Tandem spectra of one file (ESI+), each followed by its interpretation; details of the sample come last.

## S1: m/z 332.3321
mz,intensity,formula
332.3321,999,C23H42N+ precursor
91.0550,287,C7H7+
240.2693,138,C16H34N+ (C7H8 lost)
58.0661,99,C3H8N+
134.9170,9,
201.0026,9,
325.3392,9,
159.9353,9,
Call: Benzyl-dimethyl-tetradecylammonium, CCCCCCCCCCCCCC[N+](C)(C)Cc1ccccc1 or a close isomer (C23H42N, [M]+). Class: Benzene and substituted derivatives. Retention time: 20.0 min.
Chance of each structure for C23H42N [M]+: Benzyl-dimethyl-tetradecylammonium, CCCCCCCCCCCCCC[N+](C)(C)Cc1ccccc1: 96%; not listed: 4%

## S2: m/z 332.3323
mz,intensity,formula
332.3321,999,C23H42N+ precursor
91.0550,326,C7H7+
240.2693,228,C16H34N+ (C7H8 lost)
58.0661,116,C3H8N+
Call: Benzyl-dimethyl-tetradecylammonium, CCCCCCCCCCCCCC[N+](C)(C)Cc1ccccc1 or a close isomer (C23H42N, [M]+). Class: Benzene and substituted derivatives. Retention time: 19.3 min.
Chance of each structure for C23H42N [M]+: Benzyl-dimethyl-tetradecylammonium, CCCCCCCCCCCCCC[N+](C)(C)Cc1ccccc1: 97%; not listed: 3%

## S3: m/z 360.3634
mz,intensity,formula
360.3634,999,C25H46N+ precursor
91.0549,595,C7H7+
268.3004,287,C18H38N+ (C7H8 lost)
58.0660,198,C3H8N+
70.0660,127,C4H8N+
263.1396,56,
319.2596,29,
134.9903,28,
256.1473,27,
133.0986,24,
Call: Cetalkonium, CCCCCCCCCCCCCCCC[N+](C)(C)Cc1ccccc1 or a close isomer (C25H46N, [M]+). Class: Benzene and substituted derivatives. Retention time: 19.5 min.
Chance of each structure for C25H46N [M]+: Cetalkonium, CCCCCCCCCCCCCCCC[N+](C)(C)Cc1ccccc1: 95%; not listed: 5%

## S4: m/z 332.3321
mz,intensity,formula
332.3319,999,C23H42N+ precursor
91.0550,466,C7H7+
240.2691,293,C16H34N+ (C7H8 lost)
58.0661,149,C3H8N+
Call: Benzyl-dimethyl-tetradecylammonium, CCCCCCCCCCCCCC[N+](C)(C)Cc1ccccc1 or a close isomer (C23H42N, [M]+). Class: Benzene and substituted derivatives. Retention time: 19.7 min.
Chance of each structure for C23H42N [M]+: Benzyl-dimethyl-tetradecylammonium, CCCCCCCCCCCCCC[N+](C)(C)Cc1ccccc1: 97%; not listed: 3%

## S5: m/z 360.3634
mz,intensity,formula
360.3634,999,C25H46N+ precursor
91.0550,220,C7H7+
268.3008,146,C18H38N+ (C7H8 lost)
58.0660,92,C3H8N+
70.0660,69,C4H8N+
217.1342,19,
263.1394,17,
134.9428,17,
245.1296,14,
62.9955,13,
Call: Cetalkonium, CCCCCCCCCCCCCCCC[N+](C)(C)Cc1ccccc1 or a close isomer (C25H46N, [M]+). Class: Benzene and substituted derivatives. Retention time: 19.8 min.
Chance of each structure for C25H46N [M]+: Cetalkonium, CCCCCCCCCCCCCCCC[N+](C)(C)Cc1ccccc1: 45%; not listed: 55%

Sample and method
Sample origin: Pseudomonas plecoglossicida
Mass spectrometer: Q Exactive
Preparation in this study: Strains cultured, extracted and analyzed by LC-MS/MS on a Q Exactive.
Strain: YNA158
Data set: Tiny Earth JGI strains Batch 1
